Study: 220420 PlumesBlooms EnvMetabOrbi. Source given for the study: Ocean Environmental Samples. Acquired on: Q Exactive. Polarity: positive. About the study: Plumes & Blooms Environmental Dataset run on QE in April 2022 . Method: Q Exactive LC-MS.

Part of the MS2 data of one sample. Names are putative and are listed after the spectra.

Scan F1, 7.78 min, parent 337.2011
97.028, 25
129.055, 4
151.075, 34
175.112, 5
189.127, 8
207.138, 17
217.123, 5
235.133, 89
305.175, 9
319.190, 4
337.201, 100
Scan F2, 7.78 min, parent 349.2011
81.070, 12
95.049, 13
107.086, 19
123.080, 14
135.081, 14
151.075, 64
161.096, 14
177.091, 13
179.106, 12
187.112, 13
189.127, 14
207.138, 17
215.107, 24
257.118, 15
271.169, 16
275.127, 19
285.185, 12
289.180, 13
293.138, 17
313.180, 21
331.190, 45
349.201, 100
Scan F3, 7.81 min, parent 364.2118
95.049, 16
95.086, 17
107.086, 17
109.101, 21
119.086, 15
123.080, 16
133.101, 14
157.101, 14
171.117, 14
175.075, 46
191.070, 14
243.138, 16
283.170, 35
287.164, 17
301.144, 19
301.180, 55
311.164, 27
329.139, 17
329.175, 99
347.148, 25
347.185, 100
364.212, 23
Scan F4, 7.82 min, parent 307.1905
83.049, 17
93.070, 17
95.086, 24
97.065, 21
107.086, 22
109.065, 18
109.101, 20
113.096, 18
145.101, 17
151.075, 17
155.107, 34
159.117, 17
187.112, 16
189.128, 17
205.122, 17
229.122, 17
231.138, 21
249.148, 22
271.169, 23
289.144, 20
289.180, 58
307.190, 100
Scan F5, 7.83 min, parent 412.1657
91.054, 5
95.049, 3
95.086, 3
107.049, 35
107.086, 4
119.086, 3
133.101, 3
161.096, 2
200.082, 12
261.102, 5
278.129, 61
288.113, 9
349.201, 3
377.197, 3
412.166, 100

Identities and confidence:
F1 (337.2011): Likely formula C19H28O5 ([M+H]+, ion C19H29O5+).
Peak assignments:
  m/z 337.201 precursor
  m/z 319.190 C19H27O4+ (loss of H2O)
  m/z 305.175 C18H25O4+ (loss of CH4O)
  m/z 235.133 C14H19O3+
  m/z 217.123 C14H17O2+
  m/z 207.138 C13H19O2+
  m/z 189.127 C13H17O+
  m/z 175.112 C12H15O+
  m/z 151.075 C9H11O2+
  m/z 129.055 C6H9O3+
  m/z 97.028 C5H5O2+
F2 (349.2011): Composition C20H29O5+; not identified further.
Peak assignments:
  m/z 349.201 precursor
  m/z 331.190 C20H27O4+ (loss of H2O)
  m/z 313.180 C20H25O3+ (loss of 2 H2O)
  m/z 293.138 C16H21O5+ (loss of C4H8)
  m/z 289.180 C18H25O3+ (loss of C2H4O2)
  m/z 285.185 C19H25O2+ (loss of CH2O2 + H2O)
  m/z 275.127 C16H19O4+ (loss of C4H10O)
  m/z 271.169 C18H23O2+ (loss of C2H6O3)
  m/z 215.107 C14H15O2+
  m/z 207.138 C13H19O2+
  m/z 189.127 C13H17O+
  m/z 187.112 C13H15O+
  m/z 179.106 C11H15O2+
  m/z 177.091 C11H13O2+
  m/z 161.096 C11H13O+
  m/z 151.075 C9H11O2+
  m/z 135.081 C9H11O+
  m/z 123.080 C8H11O+
  m/z 107.086 C8H11+
  m/z 95.049 C6H7O+
  m/z 81.070 C6H9+
F3 (364.2118): Composition C20H30NO5+; not identified further.
Peak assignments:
  m/z 364.212 precursor
  m/z 347.185 C20H27O5+ (loss of NH3)
  m/z 329.175 C20H25O4+ (loss of H2O + NH3)
  m/z 311.164 C20H23O3+ (loss of 2 H2O + NH3)
  m/z 301.180 C19H25O3+ (loss of CH5NO2)
  m/z 301.144 C18H21O4+ (loss of C2H9NO)
  m/z 287.164 C18H23O3+ (loss of C2H7NO2)
  m/z 283.170 C19H23O2+ (loss of CH7NO3)
  m/z 243.138 C16H19O2+
  m/z 191.070 C11H11O3+
  m/z 175.075 C11H11O2+
  m/z 171.117 C13H15+
  m/z 157.101 C12H13+
  m/z 133.101 C10H13+
  m/z 123.080 C8H11O+
  m/z 119.086 C9H11+
  m/z 109.101 C8H13+
  m/z 107.086 C8H11+
  m/z 95.086 C7H11+
  m/z 95.049 C6H7O+
F4 (307.1905): Composition C18H27O4+; not identified further.
Peak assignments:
  m/z 307.190 precursor
  m/z 289.180 C18H25O3+ (loss of H2O)
  m/z 271.169 C18H23O2+ (loss of 2 H2O)
  m/z 249.148 C15H21O3+ (loss of C3H6O)
  m/z 231.138 C15H19O2+ (loss of C3H8O2)
  m/z 229.122 C15H17O2+ (loss of C3H10O2)
  m/z 205.122 C13H17O2+
  m/z 189.128 C13H17O+
  m/z 187.112 C13H15O+
  m/z 159.117 C12H15+
  m/z 155.107 C9H15O2+
  m/z 151.075 C9H11O2+
  m/z 145.101 C11H13+
  m/z 113.096 C7H13O+
  m/z 109.101 C8H13+
  m/z 109.065 C7H9O+
  m/z 107.086 C8H11+
  m/z 97.065 C6H9O+
  m/z 95.086 C7H11+
  m/z 93.070 C7H9+
  m/z 83.049 C5H7O+
F5 (412.1657): Level 3: C25H21N3O3 | [M+H]+ | Coelenteramide or isomer | OC(Cc1ccc(O)cc1)=Nc1ncc(-c2ccc(O)cc2)nc1Cc1ccccc1.
Peak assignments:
  m/z 412.166 precursor
  m/z 288.113 C18H14N3O+
  m/z 278.129 C17H16N3O+
  m/z 261.102 C17H13N2O+
  m/z 200.082 C11H10N3O+
  m/z 107.049 C7H7O+
  m/z 91.054 C7H7+
